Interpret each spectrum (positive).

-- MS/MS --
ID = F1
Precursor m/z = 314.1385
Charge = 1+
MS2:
(149.061,7)
(223.099,6)
(227.072,6)
(238.085,6) C15H12NO2+
(239.093,30) C15H13NO2+•
(240.098,6)
(241.107,5)
(253.109,11) C16H15NO2+•
(254.116,100) C16H16NO2+
(255.118,16)
(264.102,13) C17H14NO2+
(266.083,6)
(268.131,8)
(280.090,4)
(281.102,15) C17H15NO3+•
(296.128,80) C18H18NO3+
(297.132,8)
(314.139,8) precursor
Result: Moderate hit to 14-Hydroxycodeinone, COc1ccc2c3c1OC1C(=O)C=CC4(O)C(C2)N(C)CCC314; C18H19NO4 as [M+H]+. The formula is firmer than the structure. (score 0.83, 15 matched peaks). It comes off at 139 s.

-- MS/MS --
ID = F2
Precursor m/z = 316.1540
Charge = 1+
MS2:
(162.091,32) C10H12NO+
(191.083,5)
(199.074,5) C13H11O2+
(214.088,6)
(229.109,17) C14H15NO2+•
(241.085,7) C15H13O3+
(242.092,12) C15H14O3+•
(243.099,10)
(251.109,5)
(280.133,11) C18H18NO2+
(281.140,6) C18H19NO2+•
(282.146,12)
(284.128,5) C17H18NO3+
(298.110,6)
(298.144,17) C18H20NO3+
(299.152,57) C18H21NO3+•
(300.155,10)
(316.154,100) precursor
Result: Likely formula C18H21NO4 ([M+H]+, ion C18H22NO4+). Confidence 0.95. It comes off at 167 s.
Possible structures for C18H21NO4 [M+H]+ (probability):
  0.30 Codeine-N-oxide, COc1ccc2c3c1OC1C(O)C=CC4C(C2)[N+](C)([O-])CCC341
  0.09 COc1ccc2c3c1OC1C(O)C=CC4(CC[N+](C)([O-])C4C2)C31
  0.61 other

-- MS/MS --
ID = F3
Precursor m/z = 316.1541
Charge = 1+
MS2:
(162.091,30) C10H12NO+
(178.086,7) C10H12NO2+
(181.064,6) C13H9O+
(209.059,6)
(215.106,8) C14H15O2+
(225.091,6) C15H13O2+
(229.109,19) C14H15NO2+•
(241.086,9) C15H13O3+
(242.094,10) C15H14O3+•
(243.101,8) C15H15O3+
(251.105,8) C17H15O2+
(280.132,10) C18H18NO2+
(281.140,7) C18H19NO2+•
(282.148,10)
(298.144,20) C18H20NO3+
(299.151,62) C18H21NO3+•
(300.155,11)
(316.154,100) precursor
Result: Likely formula C18H21NO4 ([M+H]+, ion C18H22NO4+). Confidence 0.96. It comes off at 168 s.
Possible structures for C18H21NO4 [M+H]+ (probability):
  0.31 Codeine-N-oxide, COc1ccc2c3c1OC1C(O)C=CC4C(C2)[N+](C)([O-])CCC341
  0.09 COc1ccc2c3c1OC1C(O)C=CC4(CC[N+](C)([O-])C4C2)C31
  0.60 other

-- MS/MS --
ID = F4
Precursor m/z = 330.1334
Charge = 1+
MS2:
(149.061,8)
(197.061,10)
(199.074,14) C13H11O2+
(223.074,15) C15H11O2+
(225.053,14) C14H9O3+
(228.075,10)
(229.108,14) C14H15NO2+•
(230.117,10) C14H16NO2+
(241.050,15) C14H9O4+
(242.116,29) C15H16NO2+
(251.065,11)
(256.073,24) C15H12O4+•
(257.076,9)
(268.075,7)
(312.123,25) C18H18NO4+
(313.131,43) C18H19NO4+•
(314.134,14)
(330.132,100) precursor
Result: Ion formula probably C18H20NO5+. Confidence 0.82. It comes off at 173 s.
Possible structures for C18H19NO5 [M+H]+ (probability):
  0.11 COC1=CC23CCC[N+]2([O-])CCc2cc4c(cc2C3C1=O)OCO4 (in silico)
  0.04 CN1CCC23CCC(=O)C4(O)OC(CC142)c1cc2c(cc13)OCO2
  0.03 COc1ccc2c3c1OC1C(=O)C=CC4(O)C(C2)[N+](C)([O-])CCC314 (in silico)
  0.82 other

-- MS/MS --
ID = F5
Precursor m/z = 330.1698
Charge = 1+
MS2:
(137.059,49) C8H9O2+
(143.049,24) C10H7O+
(151.075,9) C9H11O2+
(175.075,25) C11H11O2+
(177.078,9)
(192.101,100) C11H14NO2+
(193.105,11)
(207.080,5)
(239.106,5) C16H15O2+
(267.101,7) C17H15O3+
(299.127,12) C18H19O4+
(330.169,16) precursor
Result: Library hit: Reticuline; C19H23NO4; [M+H]+; COc1ccc(CC2c3cc(O)c(OC)cc3CCN2C)cc1O. It comes off at 206 s.

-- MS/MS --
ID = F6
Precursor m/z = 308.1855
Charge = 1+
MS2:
(103.054,5) C8H7+
(117.070,4) C9H9+
(123.044,9) C7H7O2+
(131.049,24) C9H7O+
(137.059,16) C8H9O2+
(145.064,21) C10H9O+
(147.044,9) C9H7O2+
(149.059,100) C9H9O2+
(150.062,9)
(161.059,7) C10H9O2+
(163.075,31) C10H11O2+
(165.054,4) C9H9O3+
(175.075,10) C11H11O2+
(177.090,5) C11H13O2+
(255.138,4) C17H19O2+
(273.149,12) C17H21O3+
(291.159,8) C17H23O4+
(308.186,16) precursor
Result: The ion is C17H26NO4+. Confidence 0.99. It comes off at 211 s.

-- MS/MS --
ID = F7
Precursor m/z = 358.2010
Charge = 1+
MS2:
(137.059,61) C8H9O2+
(151.075,35) C9H11O2+
(163.075,10) C10H11O2+
(165.091,11) C10H13O2+
(174.067,15) C11H10O2+•
(175.075,11) C11H11O2+
(189.091,60) C12H13O2+
(190.094,8)
(206.116,16) C12H16NO2+
(207.123,9)
(217.073,9) C12H11NO3+•
(235.083,15) C12H13NO4+•
(282.124,11) C18H18O3+•
(298.119,9) C18H18O4+•
(313.143,40) C19H21O4+
(314.146,8)
(315.158,12) C19H23O4+
(358.201,100) precursor
Result: Likely formula C21H28NO4 ([M]+, ion C21H28NO4+). Class: Isoquinolines and derivatives. Confidence 0.92. It comes off at 214 s.
Possible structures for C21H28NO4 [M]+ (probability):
  0.28 COc1ccc(CC2c3cc(OC)c(OC)cc3CC[N+]2(C)C)cc1O
  0.06 COc1cc(CC2c3cc(OC)c(OC)cc3CC[N+]2(C)C)ccc1O (in silico)
  0.66 other

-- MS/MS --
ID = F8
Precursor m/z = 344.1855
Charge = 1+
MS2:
(137.059,59) C8H9O2+
(138.063,5)
(151.075,25) C9H11O2+
(158.072,8)
(174.067,10) C11H10O2+•
(175.074,7) C11H11O2+
(189.091,46) C12H13O2+
(190.092,9)
(191.094,5)
(192.101,5) C11H14NO2+
(206.117,100) C12H16NO2+
(207.121,13)
(267.101,5) C17H15O3+
(282.125,11) C18H18O3+•
(298.119,9)
(301.144,5)
(313.144,27) C19H21O4+
(344.186,30) precursor
Result: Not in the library, but it fragments like Laudanosine (COc1ccc(CC2c3cc(OC)c(OC)cc3CCN2C)cc1OC) offset by -14.0157 = -CH2. So [M+H]+ of C20H25NO4. Likely change: one CH2 fewer (demethylated form or lower homolog). The formula is firmer than the structure. It comes off at 224 s.

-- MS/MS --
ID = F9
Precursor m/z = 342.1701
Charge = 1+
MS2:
(137.057,12)
(151.076,11) C9H11O2+
(163.063,11) C9H9NO2+•
(178.086,100) C10H12NO2+
(179.089,9)
(189.090,5) C12H13O2+
(206.117,12) C12H16NO2+
(313.144,5) C19H21O4+
(325.132,9)
(326.138,4)
(340.156,10)
(342.171,27) precursor
Result: The ion is C20H24NO4+. Class: Protoberberine alkaloids and derivatives. Confidence 1.00. It comes off at 231 s.

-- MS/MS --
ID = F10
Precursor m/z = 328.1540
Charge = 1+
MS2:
(209.094,12)
(218.072,29) C16H10O+•
(221.096,77) C16H13O+
(234.066,18) C16H10O2+•
(235.074,17) C16H11O2+
(237.090,33) C16H13O2+
(238.096,13)
(239.070,31) C15H11O3+
(249.090,46) C17H13O2+
(250.095,13)
(251.070,100) C16H11O3+
(252.076,33) C16H12O3+•
(253.084,44) C16H13O3+
(254.092,25)
(266.093,62) C17H14O3+•
(267.099,30)
(268.108,39) C17H16O3+•
(281.117,40) C18H17O3+
Result: The ion is C19H22NO4+. Confidence 0.99. It comes off at 237 s.

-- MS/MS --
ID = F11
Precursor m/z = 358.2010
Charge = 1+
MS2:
(151.074,55) C9H11O2+
(152.078,5)
(158.072,9)
(165.090,14) C10H13O2+
(174.067,12) C11H10O2+•
(189.091,41) C12H13O2+
(190.089,6)
(191.094,7)
(206.117,100) C12H16NO2+
(207.120,13)
(281.116,5) C18H17O3+
(296.140,12) C19H20O3+•
(312.135,5)
(327.159,13) C20H23O4+
(358.201,16) precursor
Result: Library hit: Laudanosine; C21H27NO4; [M+H]+; COc1ccc(CC2c3cc(OC)c(OC)cc3CCN2C)cc1OC. It comes off at 239 s.

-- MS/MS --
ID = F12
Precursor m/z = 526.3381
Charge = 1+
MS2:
(123.044,1) C7H7O2+
(128.107,2) C7H14NO+
(222.221,1) C15H28N+
(301.095,1)
(319.105,1)
(346.274,5) C22H36NO2+
(347.277,1)
(364.285,13) C22H38NO3+
(365.288,3)
(508.327,11) C28H46NO7+
(509.331,3)
(510.334,1)
(526.338,100) precursor
Result: Likely formula C28H47NO8 ([M+H]+, ion C28H48NO8+). Confidence 0.94. It comes off at 248 s.

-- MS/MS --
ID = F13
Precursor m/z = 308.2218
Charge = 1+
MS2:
(122.059,5) C7H8NO+
(123.067,3)
(136.075,7) C8H10NO+
(179.130,11) C11H17NO+•
(192.137,4) C12H18NO+
(262.216,12) C17H28NO+
(290.211,71) C18H28NO2+
(291.214,13)
(308.222,100) precursor
Result: Likely formula C18H29NO3 ([M+H]+, ion C18H30NO3+). Class: Pyridines and derivatives. Confidence 1.00. It comes off at 284 s.

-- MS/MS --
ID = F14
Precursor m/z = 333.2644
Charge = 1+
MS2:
(81.070,40) C6H9+
(93.071,29) C7H9+
(95.086,85) C7H11+
(107.085,31) C8H11+
(109.101,82) C8H13+
(121.101,50) C9H13+
(123.117,32) C9H15+
(131.086,19) C10H11+
(133.100,27) C10H13+
(135.116,68) C10H15+
(137.132,18) C10H17+
(145.101,18) C11H13+
(147.115,30)
(149.131,33) C11H17+
(161.131,20) C12H17+
(173.129,18)
(261.221,81) C18H29O+
(279.232,100) C18H31O2+
Result: Likely formula C18H36O5 ([M+H]+, ion C18H37O5+). Class: Fatty Acyls. Confidence 0.98. It comes off at 308 s.

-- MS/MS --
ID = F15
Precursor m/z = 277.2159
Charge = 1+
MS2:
(79.054,19) C6H7+
(91.055,22)
(93.070,65) C7H9+
(95.050,18) C6H7O+
(95.086,18) C7H11+
(105.070,23) C8H9+
(107.085,37) C8H11+
(109.064,19) C7H9O+
(119.086,27)
(121.102,30)
(133.102,26)
(135.117,45) C10H15+
(147.114,23)
(149.134,19)
(151.112,21) C10H15O+
(161.132,18) C12H17+
(163.112,22) C11H15O+
(277.215,100) precursor
Result: The ion is C18H29O2+. Confidence 1.00. It comes off at 313 s.

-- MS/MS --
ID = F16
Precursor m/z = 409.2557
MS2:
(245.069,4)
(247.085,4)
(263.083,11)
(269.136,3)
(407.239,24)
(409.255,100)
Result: No confident match or formula. It comes off at 368 s.

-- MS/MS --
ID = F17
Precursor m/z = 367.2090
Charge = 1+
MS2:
(91.055,8) C7H7+
(109.062,6) C5H10NaO+
(251.124,34) C12H20NaO4+
(267.110,5)
(365.229,17)
(367.207,100) precursor
Result: The ion is C18H32NaO6+. Confidence 0.98. It comes off at 375 s.
Possible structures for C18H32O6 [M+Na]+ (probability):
  0.11 dipropyl 2-methyl-3-(3-oxopropyl)-3-propoxypentanedioate, CCCOC(=O)CC(CCC=O)(OCCC)C(C)C(=O)OCCC
  0.06 CCCCC(CC)COC(=O)C=CC(=O)OOOC(C)(C)C(C)C
  0.04 CCCCC(CC)COC(=O)C=CC(=O)OOOC(C)(C)CCC
  0.79 other

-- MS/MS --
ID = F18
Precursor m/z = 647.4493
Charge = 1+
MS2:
(321.202,5) C17H30NaO4+
(333.204,4)
(335.219,100) C18H32NaO4+
(336.222,17)
(337.234,31) C18H34NaO4+
(338.236,5)
Result: The ion is C36H64NaO8+. Confidence 0.98. It comes off at 385 s.

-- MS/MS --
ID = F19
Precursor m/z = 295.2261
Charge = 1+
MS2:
(79.055,11)
(81.070,14) C6H9+
(93.071,16)
(95.049,15) C6H7O+
(95.086,10)
(105.070,13) C8H9+
(107.085,21) C8H11+
(109.102,10) C8H13+
(119.085,14) C9H11+
(131.086,8) C10H11+
(133.101,8) C10H13+
(137.097,9) C9H13O+
(147.117,12) C11H15+
(151.111,100) C10H15O+
(163.110,8)
(165.126,11) C11H17O+
(277.218,14)
(293.210,16)
Result: The ion is C18H31O3+. Class: Fatty Acyls. Confidence 1.00. It comes off at 387 s.

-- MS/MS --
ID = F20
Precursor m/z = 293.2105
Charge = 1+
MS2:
(93.070,6) C7H9+
(95.049,54) C6H7O+
(95.085,6) C7H11+
(105.070,7) C8H9+
(107.049,9) C7H7O+
(107.086,5) C8H11+
(109.063,6)
(121.064,8) C8H9O+
(133.101,5) C10H13+
(135.118,5)
(145.101,11) C11H13+
(149.096,17) C10H13O+
(151.111,36) C10H15O+
(163.111,23) C11H15O+
(165.126,8) C11H17O+
(223.133,17) C13H19O3+
(275.200,7) C18H27O2+
(293.210,100) precursor
Result: The ion is C18H29O3+. Confidence 1.00. It comes off at 405 s.

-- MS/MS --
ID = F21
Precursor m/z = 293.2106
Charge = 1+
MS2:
(95.049,14) C6H7O+
(151.111,100) C10H15O+
(152.115,9)
(165.126,5) C11H17O+
(293.211,51) precursor
Result: The ion is C18H29O3+. Confidence 1.00. It comes off at 407 s.

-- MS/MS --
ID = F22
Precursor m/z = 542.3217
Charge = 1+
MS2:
(104.107,26) C5H14NO+
(146.981,15) C2H5NaO4P+
(337.272,13)
(483.248,100) C23H41NaO7P+
(484.251,26)
(542.321,18)
Result: Likely formula C26H50NO7P ([M+Na]+, ion C26H50NNaO7P+). Confidence 0.99. It comes off at 409 s.

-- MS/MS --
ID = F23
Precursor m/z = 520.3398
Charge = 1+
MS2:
(104.107,22) C5H14NO+
(124.999,6) C2H6O4P+
(184.073,100) C5H15NO4P+
(185.076,6)
(502.329,4) C26H49NO6P+
(520.340,21) precursor
Result: Fragments are those of a lysophosphatidylcholine. Mass fits LPC 18:2, C26H50NO7P, as [M+H]+. The chain is known only by its carbons and double bonds. It comes off at 410 s.

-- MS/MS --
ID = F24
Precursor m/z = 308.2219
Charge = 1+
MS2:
(83.086,5) C6H11+
(93.074,4)
(97.101,8) C7H13+
(99.081,5) C6H11O+
(111.043,8) C6H7O2+
(125.097,11) C8H13O+
(131.087,5)
(135.082,4)
(138.131,5)
(151.112,4) C10H15O+
(164.107,100) C10H14NO+
(165.110,16)
(178.125,5)
(192.137,71) C12H18NO+
(288.193,15)
(290.210,18) C18H28NO2+
(293.210,44)
(306.210,7)
Result: The ion is C18H30NO3+. Confidence 1.00. It comes off at 412 s.

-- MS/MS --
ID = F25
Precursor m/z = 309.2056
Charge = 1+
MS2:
(123.044,13) C7H7O2+
(179.106,6) C11H15O2+
(193.122,100) C12H17O2+
(194.125,12)
Result: Likely formula C18H28O4 ([M+H]+, ion C18H29O4+). Confidence 0.72. It comes off at 415 s.

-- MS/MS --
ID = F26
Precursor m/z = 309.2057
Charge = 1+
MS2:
(123.043,10) C7H7O2+
(151.110,5)
(165.090,100) C10H13O2+
(166.094,10)
(179.106,7) C11H15O2+
(193.122,81) C12H17O2+
(194.124,10)
(263.202,7)
(291.194,7) C18H27O3+
Result: The ion is C18H29O4+. Confidence 1.00. It comes off at 417 s.

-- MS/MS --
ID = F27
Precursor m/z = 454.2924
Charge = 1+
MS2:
(95.085,6) C7H11+
(109.102,6) C8H13+
(119.085,6) C9H11+
(125.096,9) C8H13O+
(279.227,4)
(282.280,16)
(283.281,4)
(293.212,7)
(313.275,100) C19H37O3+
(314.277,20)
(335.224,5)
(369.199,6)
(405.302,4)
Result: Lipid: LPE 16:0 (C21H44NO7P, [M+H]+). It comes off at 420 s.

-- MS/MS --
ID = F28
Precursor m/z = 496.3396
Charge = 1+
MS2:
(86.097,4) C5H12N+
(104.107,21) C5H14NO+
(124.999,7) C2H6O4P+
(184.073,100) C5H15NO4P+
(185.076,7)
(313.273,5) C19H37O3+
(478.329,5) C24H49NO6P+
(496.340,19) precursor
Result: lysophosphatidylcholine; LPC 16:0; C24H50NO7P; [M+H]+. It comes off at 422 s.

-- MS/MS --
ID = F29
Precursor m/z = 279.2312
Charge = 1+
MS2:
(67.055,32)
(79.055,17)
(81.070,82) C6H9+
(93.070,25) C7H9+
(95.086,100) C7H11+
(96.088,9)
(107.085,22) C8H11+
(109.101,37) C8H13+
(121.102,14) C9H13+
(123.118,9)
(131.085,13) C10H11+
(135.116,17) C10H15+
(137.132,14) C10H17+
(145.101,12) C11H13+
(147.117,9) C11H15+
(149.132,13) C11H17+
(159.117,10)
(173.132,18)
Result: The ion is C18H31O2+. Confidence 1.00. It comes off at 425 s.

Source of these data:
Source given for the study: food metagenome
Instrument: maXis
Preparation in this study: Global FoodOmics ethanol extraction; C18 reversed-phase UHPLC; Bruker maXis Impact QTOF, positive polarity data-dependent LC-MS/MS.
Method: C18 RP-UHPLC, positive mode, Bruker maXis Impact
Food type: Poppy_seeds
Material: poppy seeds
Setting: food
Extract: ethanol
Study: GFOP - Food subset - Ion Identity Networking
